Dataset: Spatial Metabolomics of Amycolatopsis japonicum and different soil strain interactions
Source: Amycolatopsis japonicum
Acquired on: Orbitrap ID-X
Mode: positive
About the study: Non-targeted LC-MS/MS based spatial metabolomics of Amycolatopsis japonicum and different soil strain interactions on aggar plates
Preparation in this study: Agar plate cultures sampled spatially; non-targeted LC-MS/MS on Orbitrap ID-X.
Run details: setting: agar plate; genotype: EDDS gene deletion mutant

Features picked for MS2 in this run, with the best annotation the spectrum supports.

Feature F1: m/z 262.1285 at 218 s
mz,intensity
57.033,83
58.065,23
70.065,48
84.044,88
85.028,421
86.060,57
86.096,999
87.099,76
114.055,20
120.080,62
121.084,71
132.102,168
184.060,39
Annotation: C11H20NO6+; most likely C11H19NO6 as [M+H]+. No structure assigned. Likely class: Carboxylic acids and derivatives. Confidence 0.98.
Chance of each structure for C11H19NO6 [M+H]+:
- 0.15 CC(C)CC(NC(=O)CCC(O)C(=O)O)C(=O)O (in silico)
- 0.85 something else
Peak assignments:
- 132.102 C6H14NO2+ loss of C5H6O4
- 120.080 C8H10N+ loss of C3H10O6
- 86.096 C5H12N+ loss of C6H8O6
- 86.060 C4H8NO+ loss of C7H12O5
- 85.028 C4H5O2+ loss of C7H15NO4
- 84.044 C4H6NO+ loss of C7H14O5
- 70.065 C4H8N+ loss of C7H12O6
- 57.033 C3H5O+

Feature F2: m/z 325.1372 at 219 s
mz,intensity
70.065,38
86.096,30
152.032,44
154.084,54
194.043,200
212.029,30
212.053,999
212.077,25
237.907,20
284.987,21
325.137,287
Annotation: C13H22N2NaO6+; most likely C13H22N2O6 as [M+Na]+. No structure assigned. Confidence 0.99.
Peak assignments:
- 325.137 C13H22N2NaO6+ precursor
- 212.053 C7H11NNaO5+ loss of C6H11NO
- 194.043 C7H9NNaO4+ loss of C6H13NO2
- 154.084 C6H13NNaO2+ loss of C7H9NO4
- 152.032 C5H7NNaO3+ loss of C8H15NO3

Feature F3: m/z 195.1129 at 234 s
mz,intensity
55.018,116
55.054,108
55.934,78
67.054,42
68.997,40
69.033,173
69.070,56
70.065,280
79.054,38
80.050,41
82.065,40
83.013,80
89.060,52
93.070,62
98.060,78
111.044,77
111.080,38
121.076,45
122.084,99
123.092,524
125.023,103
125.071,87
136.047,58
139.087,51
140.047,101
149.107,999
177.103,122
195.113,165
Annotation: Ion formula C10H15N2O2+; adduct and structure open. Confidence 0.99.
Peak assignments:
- 195.113 C10H15N2O2+ precursor
- 177.103 C10H13N2O+ loss of H2O
- 149.107 C9H13N2+ loss of CH2O2
- 139.087 C7H11N2O+ loss of C3H4O
- 125.071 C6H9N2O+ loss of C4H6O
- 123.092 C7H11N2+ loss of C3H4O2
- 121.076 C7H9N2+ loss of C3H6O2
- 111.044 C6H7O2+ loss of C4H8N2
- 98.060 C5H8NO+ loss of C5H7NO
- 93.070 C7H9+ loss of C3H6N2O2
- 83.013 C4H3O2+ loss of C6H12N2
- 82.065 C5H8N+ loss of C5H7NO2
- 80.050 C5H6N+ loss of C5H9NO2
- 70.065 C4H8N+ loss of C6H7NO2
- 69.070 C5H9+ loss of C5H6N2O2
- 69.033 C4H5O+ loss of C6H10N2O
- 68.997 C3HO2+ loss of C7H14N2
- 67.054 C5H7+ loss of C5H8N2O2
- 55.054 C4H7+ loss of C6H8N2O2
- 55.018 C3H3O+ loss of C7H12N2O

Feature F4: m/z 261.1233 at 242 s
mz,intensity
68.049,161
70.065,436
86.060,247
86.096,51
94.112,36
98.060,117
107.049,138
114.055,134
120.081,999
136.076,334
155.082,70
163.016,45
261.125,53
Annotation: Ion formula C14H17N2O3+; adduct and structure open. Confidence 1.00.
Peak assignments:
- 261.125 C14H17N2O3+ precursor
- 155.082 C7H11N2O2+ loss of C7H6O
- 136.076 C8H10NO+ loss of C6H7NO2
- 120.081 C8H10N+ loss of C6H7NO3
- 114.055 C5H8NO2+ loss of C9H9NO
- 107.049 C7H7O+ loss of C7H10N2O2
- 98.060 C5H8NO+ loss of C9H9NO2
- 86.096 C5H12N+ loss of C9H5NO3
- 86.060 C4H8NO+ loss of C10H9NO2
- 70.065 C4H8N+ loss of C10H9NO3
- 68.049 C4H6N+ loss of C10H11NO3

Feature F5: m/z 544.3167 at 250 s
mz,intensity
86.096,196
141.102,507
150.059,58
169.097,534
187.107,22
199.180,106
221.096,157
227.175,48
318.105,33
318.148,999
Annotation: C25H46N5O6S+; most likely C25H45N5O6S as [M+H]+. No structure assigned. Confidence 0.99.
Peak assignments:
- 318.148 C13H24N3O4S+
- 227.175 C12H23N2O2+
- 199.180 C11H23N2O+
- 169.097 C8H13N2O2+
- 150.059 C5H12NO2S+
- 141.102 C7H13N2O+
- 86.096 C5H12N+

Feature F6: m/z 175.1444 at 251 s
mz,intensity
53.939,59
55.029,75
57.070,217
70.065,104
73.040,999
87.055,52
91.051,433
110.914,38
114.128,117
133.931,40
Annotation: C8H19N2O2+; most likely C8H18N2O2 as [M+H]+. No structure assigned. Confidence 0.95.
Peak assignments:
- 114.128 C7H16N+ loss of CH3NO2
- 91.051 C2H7N2O2+ loss of C6H12
- 87.055 C3H7N2O+ loss of C5H12O
- 73.040 C2H5N2O+ loss of C6H14O
- 70.065 C4H8N+ loss of C4H11NO2
- 57.070 C4H9+ loss of C4H10N2O2
- 55.029 C2H3N2+ loss of C6H16O2

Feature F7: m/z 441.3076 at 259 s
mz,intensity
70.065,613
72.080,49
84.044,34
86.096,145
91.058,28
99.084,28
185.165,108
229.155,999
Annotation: C22H41N4O5+; most likely C22H40N4O5 as [M+H]+. No structure assigned. Confidence 0.97.
Chance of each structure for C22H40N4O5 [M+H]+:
- 0.13 CCC(C)C(N)C(=O)NC(C(=O)N1CCCC1C(=O)NC(C(=O)O)C(C)CC)C(C)C (in silico)
- 0.87 something else
Peak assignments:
- 229.155 C11H21N2O3+
- 185.165 C10H21N2O+
- 86.096 C5H12N+
- 72.080 C4H10N+
- 70.065 C4H8N+

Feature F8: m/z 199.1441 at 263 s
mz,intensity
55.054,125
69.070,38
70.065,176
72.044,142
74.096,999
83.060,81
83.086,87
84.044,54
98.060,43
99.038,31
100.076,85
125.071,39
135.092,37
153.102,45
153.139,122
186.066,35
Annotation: Ion formula C10H19N2O2+; adduct and structure open. Confidence 0.98.
Peak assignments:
- 153.139 C9H17N2+ loss of CH2O2
- 153.102 C8H13N2O+ loss of C2H6O
- 100.076 C5H10NO+ loss of C5H9NO
- 98.060 C5H8NO+ loss of C5H11NO
- 84.044 C4H6NO+ loss of C6H13NO
- 83.086 C6H11+ loss of C4H8N2O2
- 83.060 C4H7N2+ loss of C6H12O2
- 74.096 C4H12N+ loss of C6H7NO2
- 72.044 C3H6NO+ loss of C7H13NO
- 70.065 C4H8N+ loss of C6H11NO2
- 55.054 C4H7+ loss of C6H12N2O2

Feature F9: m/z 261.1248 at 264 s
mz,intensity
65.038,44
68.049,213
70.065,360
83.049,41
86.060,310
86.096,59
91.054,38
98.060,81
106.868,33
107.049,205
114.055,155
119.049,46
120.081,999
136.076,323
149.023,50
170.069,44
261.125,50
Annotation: C14H17N2O3+; most likely C14H16N2O3 as [M+H]+. No structure assigned. Likely class: Carboxylic acids and derivatives. Confidence 0.94.
Chance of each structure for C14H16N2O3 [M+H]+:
- 0.30 cyclo(Phe-4-Hyp), O=C1C(Cc2ccccc2)N=C(O)C2CC(O)CN12
- 0.27 cyclo(tyrosyl-prolyl), O=C1NC(Cc2ccc(O)cc2)C(=O)N2CCCC12
- 0.09 cyclo(-L-Phe-D-6-Hyp), O=C1C(Cc2ccccc2)N=C(O)C2(O)CCCN12
- 0.03 O=C1NC(Cc2ccccc2)C(=O)N2CCC(O)C12
- 0.31 something else
Peak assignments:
- 261.125 C14H17N2O3+ precursor
- 149.023 C8H5O3+ loss of C6H12N2
- 136.076 C8H10NO+ loss of C6H7NO2
- 120.081 C8H10N+ loss of C6H7NO3
- 119.049 C8H7O+ loss of C6H10N2O2
- 114.055 C5H8NO2+ loss of C9H9NO
- 107.049 C7H7O+ loss of C7H10N2O2
- 98.060 C5H8NO+ loss of C9H9NO2
- 86.096 C5H12N+ loss of C9H5NO3
- 86.060 C4H8NO+ loss of C10H9NO2
- 83.049 C5H7O+ loss of C9H10N2O2
- 70.065 C4H8N+ loss of C10H9NO3
- 68.049 C4H6N+ loss of C10H11NO3
- 65.038 C5H5+ loss of C9H12N2O3

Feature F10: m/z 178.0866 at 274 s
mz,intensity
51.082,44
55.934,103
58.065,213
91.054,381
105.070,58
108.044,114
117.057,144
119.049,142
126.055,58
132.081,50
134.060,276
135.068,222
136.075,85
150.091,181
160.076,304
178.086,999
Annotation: Ion formula C10H12NO2+; adduct and structure open. Confidence 1.00.
Peak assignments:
- 178.086 C10H12NO2+ precursor
- 160.076 C10H10NO+ loss of H2O
- 150.091 C9H12NO+ loss of CO
- 136.075 C8H10NO+ loss of C2H2O
- 135.068 C8H9NO+•
- 134.060 C8H8NO+ loss of C2H4O
- 132.081 C9H10N+ loss of CH2O2
- 126.055 C6H8NO2+ loss of C4H4
- 119.049 C8H7O+ loss of C2H5NO
- 117.057 C8H7N+•
- 108.044 C6H6NO+ loss of C4H6O
- 105.070 C8H9+ loss of C2H3NO2
- 91.054 C7H7+ loss of C3H5NO2
- 58.065 C3H8N+ loss of C7H4O2

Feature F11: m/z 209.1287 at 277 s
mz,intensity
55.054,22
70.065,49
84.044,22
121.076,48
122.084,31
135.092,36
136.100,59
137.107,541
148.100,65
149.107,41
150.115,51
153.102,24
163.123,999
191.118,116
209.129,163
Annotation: Ion formula C11H17N2O2+; adduct and structure open. Confidence 1.00.
Peak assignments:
- 209.129 C11H17N2O2+ precursor
- 191.118 C11H15N2O+ loss of H2O
- 163.123 C10H15N2+ loss of CH2O2
- 149.107 C9H13N2+ loss of C2H4O2
- 137.107 C8H13N2+ loss of C3H4O2
- 121.076 C7H9N2+ loss of C4H8O2
- 70.065 C4H8N+ loss of C7H9NO2

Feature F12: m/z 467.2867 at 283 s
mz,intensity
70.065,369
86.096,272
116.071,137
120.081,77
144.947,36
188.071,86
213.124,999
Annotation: Ion formula C23H39N4O6+; adduct and structure open. Confidence 0.98.
Peak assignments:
- 213.124 C10H17N2O3+
- 188.071 C11H10NO2+
- 120.081 C8H10N+
- 116.071 C5H10NO2+
- 86.096 C5H12N+
- 70.065 C4H8N+

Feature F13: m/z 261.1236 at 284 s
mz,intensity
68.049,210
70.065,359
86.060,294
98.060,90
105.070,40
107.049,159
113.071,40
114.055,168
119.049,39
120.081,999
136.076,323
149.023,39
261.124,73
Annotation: Ion formula C14H17N2O3+; adduct and structure open. Confidence 1.00.
Peak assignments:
- 261.124 C14H17N2O3+ precursor
- 136.076 C8H10NO+ loss of C6H7NO2
- 120.081 C8H10N+ loss of C6H7NO3
- 114.055 C5H8NO2+ loss of C9H9NO
- 107.049 C7H7O+ loss of C7H10N2O2
- 98.060 C5H8NO+ loss of C9H9NO2
- 86.060 C4H8NO+ loss of C10H9NO2
- 70.065 C4H8N+ loss of C10H9NO3
- 68.049 C4H6N+ loss of C10H11NO3

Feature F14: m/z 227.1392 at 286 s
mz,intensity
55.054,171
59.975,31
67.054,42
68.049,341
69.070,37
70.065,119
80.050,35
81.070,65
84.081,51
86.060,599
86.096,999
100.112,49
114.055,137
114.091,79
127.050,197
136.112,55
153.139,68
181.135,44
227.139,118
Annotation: Tentative: cyclo(L-Leu-L-4-Hyp) (C11H18N2O3, [M+H]+), CC(C)CC1NC(=O)C2CC(O)CN2C1=O, or a close isomer.
Peak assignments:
- 227.139 C11H19N2O3+ precursor
- 153.139 C9H17N2+ loss of C2H2O3
- 136.112 C9H14N+ loss of C2H5NO3
- 114.091 C6H12NO+ loss of C5H7NO2
- 114.055 C5H8NO2+ loss of C6H11NO
- 86.096 C5H12N+ loss of C6H7NO3
- 86.060 C4H8NO+ loss of C7H11NO2
- 68.049 C4H6N+ loss of C7H13NO3

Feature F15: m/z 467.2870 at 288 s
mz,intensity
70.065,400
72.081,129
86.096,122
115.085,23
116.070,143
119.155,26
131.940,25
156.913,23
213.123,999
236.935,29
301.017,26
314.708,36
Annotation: C23H39N4O6+; most likely C23H38N4O6 as [M+H]+. No structure assigned. Likely class: Polypeptides. Confidence 0.96.
Peak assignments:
- 213.123 C10H17N2O3+
- 116.070 C5H10NO2+
- 86.096 C5H12N+
- 72.081 C4H10N+
- 70.065 C4H8N+

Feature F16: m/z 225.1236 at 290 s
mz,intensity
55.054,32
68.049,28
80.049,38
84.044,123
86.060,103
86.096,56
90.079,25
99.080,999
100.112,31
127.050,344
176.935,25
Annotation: C11H17N2O3+; most likely C11H16N2O3 as [M+H]+. No structure assigned. Confidence 0.96.
Chance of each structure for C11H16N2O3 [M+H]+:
- 0.30 5-methyl-1-(5-oxohexyl)pyrimidine-2,4-dione, CC(=O)CCCCn1cc(C)c(=O)[nH]c1=O
- 0.70 something else
Peak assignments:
- 127.050 C5H7N2O2+ loss of C6H10O
- 99.080 C6H11O+ loss of C5H6N2O2
- 86.096 C5H12N+ loss of C6H5NO3
- 86.060 C4H8NO+ loss of C7H9NO2
- 84.044 C4H6NO+ loss of C7H11NO2

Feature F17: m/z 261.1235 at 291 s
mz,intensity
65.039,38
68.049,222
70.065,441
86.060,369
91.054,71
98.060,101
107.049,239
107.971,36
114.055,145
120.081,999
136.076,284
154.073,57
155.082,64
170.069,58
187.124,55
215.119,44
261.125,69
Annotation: Ion formula C14H17N2O3+; adduct and structure open. Confidence 1.00.
Peak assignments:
- 261.125 C14H17N2O3+ precursor
- 155.082 C7H11N2O2+ loss of C7H6O
- 136.076 C8H10NO+ loss of C6H7NO2
- 120.081 C8H10N+ loss of C6H7NO3
- 114.055 C5H8NO2+ loss of C9H9NO
- 107.049 C7H7O+ loss of C7H10N2O2
- 98.060 C5H8NO+ loss of C9H9NO2
- 91.054 C7H7+ loss of C7H10N2O3
- 86.060 C4H8NO+ loss of C10H9NO2
- 70.065 C4H8N+ loss of C10H9NO3
- 68.049 C4H6N+ loss of C10H11NO3

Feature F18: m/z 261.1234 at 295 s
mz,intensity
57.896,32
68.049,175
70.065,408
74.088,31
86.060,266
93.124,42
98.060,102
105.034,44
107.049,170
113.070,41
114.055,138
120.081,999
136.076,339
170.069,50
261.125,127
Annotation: Ion formula C14H17N2O3+; adduct and structure open. Confidence 1.00.
Peak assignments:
- 261.125 C14H17N2O3+ precursor
- 136.076 C8H10NO+ loss of C6H7NO2
- 120.081 C8H10N+ loss of C6H7NO3
- 114.055 C5H8NO2+ loss of C9H9NO
- 107.049 C7H7O+ loss of C7H10N2O2
- 105.034 C7H5O+ loss of C7H12N2O2
- 98.060 C5H8NO+ loss of C9H9NO2
- 86.060 C4H8NO+ loss of C10H9NO2
- 70.065 C4H8N+ loss of C10H9NO3
- 68.049 C4H6N+ loss of C10H11NO3

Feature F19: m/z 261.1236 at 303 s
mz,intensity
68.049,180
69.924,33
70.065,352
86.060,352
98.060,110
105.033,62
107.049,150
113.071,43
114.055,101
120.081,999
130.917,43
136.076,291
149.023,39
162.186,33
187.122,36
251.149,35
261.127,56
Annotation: Ion formula C14H17N2O3+; adduct and structure open. Likely class: Carboxylic acids and derivatives. Confidence 1.00.
Peak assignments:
- 136.076 C8H10NO+ loss of C6H7NO2
- 120.081 C8H10N+ loss of C6H7NO3
- 114.055 C5H8NO2+ loss of C9H9NO
- 113.071 C5H9N2O+ loss of C9H8O2
- 107.049 C7H7O+ loss of C7H10N2O2
- 105.033 C7H5O+ loss of C7H12N2O2
- 98.060 C5H8NO+ loss of C9H9NO2
- 86.060 C4H8NO+ loss of C10H9NO2
- 70.065 C4H8N+ loss of C10H9NO3
- 68.049 C4H6N+ loss of C10H11NO3

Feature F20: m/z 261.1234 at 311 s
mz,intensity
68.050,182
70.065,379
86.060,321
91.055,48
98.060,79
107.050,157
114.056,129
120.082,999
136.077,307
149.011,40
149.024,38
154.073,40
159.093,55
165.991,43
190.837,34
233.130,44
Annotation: C14H17N2O3+; most likely C14H16N2O3 as [M+H]+. No structure assigned. Confidence 0.94.
Chance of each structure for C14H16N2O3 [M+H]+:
- 0.30 cyclo(Phe-4-Hyp), O=C1C(Cc2ccccc2)N=C(O)C2CC(O)CN12
- 0.27 cyclo(tyrosyl-prolyl), O=C1NC(Cc2ccc(O)cc2)C(=O)N2CCCC12
- 0.09 cyclo(-L-Phe-D-6-Hyp), O=C1C(Cc2ccccc2)N=C(O)C2(O)CCCN12
- 0.03 O=C1NC(Cc2ccccc2)C(=O)N2CCC(O)C12
- 0.31 something else
Peak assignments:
- 136.077 C8H10NO+ loss of C6H7NO2
- 120.082 C8H10N+ loss of C6H7NO3
- 114.056 C5H8NO2+ loss of C9H9NO
- 107.050 C7H7O+ loss of C7H10N2O2
- 98.060 C5H8NO+ loss of C9H9NO2
- 91.055 C7H7+ loss of C7H10N2O3
- 86.060 C4H8NO+ loss of C10H9NO2
- 70.065 C4H8N+ loss of C10H9NO3
- 68.050 C4H6N+ loss of C10H11NO3

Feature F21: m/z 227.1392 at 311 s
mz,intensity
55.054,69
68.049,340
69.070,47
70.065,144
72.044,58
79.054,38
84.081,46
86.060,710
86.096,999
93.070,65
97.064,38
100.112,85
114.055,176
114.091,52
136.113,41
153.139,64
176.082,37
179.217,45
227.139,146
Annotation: C11H18N2O3, [M+H]+: cyclo(L-Leu-L-4-Hyp) or an isomer (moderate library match). CC(C)CC1NC(=O)C2CC(O)CN2C1=O.
Peak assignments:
- 227.139 C11H19N2O3+ precursor
- 153.139 C9H17N2+ loss of C2H2O3
- 136.113 C9H14N+ loss of C2H5NO3
- 114.091 C6H12NO+ loss of C5H7NO2
- 114.055 C5H8NO2+ loss of C6H11NO
- 93.070 C7H9+ loss of C4H10N2O3
- 86.096 C5H12N+ loss of C6H7NO3
- 86.060 C4H8NO+ loss of C7H11NO2
- 72.044 C3H6NO+ loss of C8H13NO2
- 70.065 C4H8N+ loss of C7H11NO3
- 69.070 C5H9+ loss of C6H10N2O3
- 68.049 C4H6N+ loss of C7H13NO3

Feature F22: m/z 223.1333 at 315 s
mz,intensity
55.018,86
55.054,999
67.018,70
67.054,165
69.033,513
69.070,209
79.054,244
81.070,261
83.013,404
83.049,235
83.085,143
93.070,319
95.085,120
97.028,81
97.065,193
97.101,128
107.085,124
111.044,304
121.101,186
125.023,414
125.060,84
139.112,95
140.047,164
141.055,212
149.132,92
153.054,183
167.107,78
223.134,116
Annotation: Ion formula C13H19O3+; adduct and structure open. Confidence 1.00.
Peak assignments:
- 223.134 C13H19O3+ precursor
- 167.107 C10H15O2+ loss of C3H4O
- 153.054 C8H9O3+ loss of C5H10
- 149.132 C11H17+ loss of C2H2O3
- 141.055 C7H9O3+ loss of C6H10
- 140.047 C7H8O3+•
- 139.112 C9H15O+ loss of C4H4O2
- 125.060 C7H9O2+ loss of C6H10O
- 125.023 C6H5O3+ loss of C7H14
- 121.101 C9H13+ loss of C4H6O3
- 111.044 C6H7O2+ loss of C7H12O
- 107.085 C8H11+ loss of C5H8O3
- 97.101 C7H13+ loss of C6H6O3
- 97.065 C6H9O+ loss of C7H10O2
- 97.028 C5H5O2+ loss of C8H14O
- 95.085 C7H11+ loss of C6H8O3
- 93.070 C7H9+ loss of C6H10O3
- 83.085 C6H11+ loss of C7H8O3
- 83.049 C5H7O+ loss of C8H12O2
- 83.013 C4H3O2+ loss of C9H16O
- 81.070 C6H9+ loss of C7H10O3
- 79.054 C6H7+ loss of C7H12O3
- 69.070 C5H9+ loss of C8H10O3
- 69.033 C4H5O+ loss of C9H14O2
- 67.054 C5H7+ loss of C8H12O3
- 67.018 C4H3O+ loss of C9H16O2
- 55.054 C4H7+ loss of C9H12O3
- 55.018 C3H3O+ loss of C10H16O2
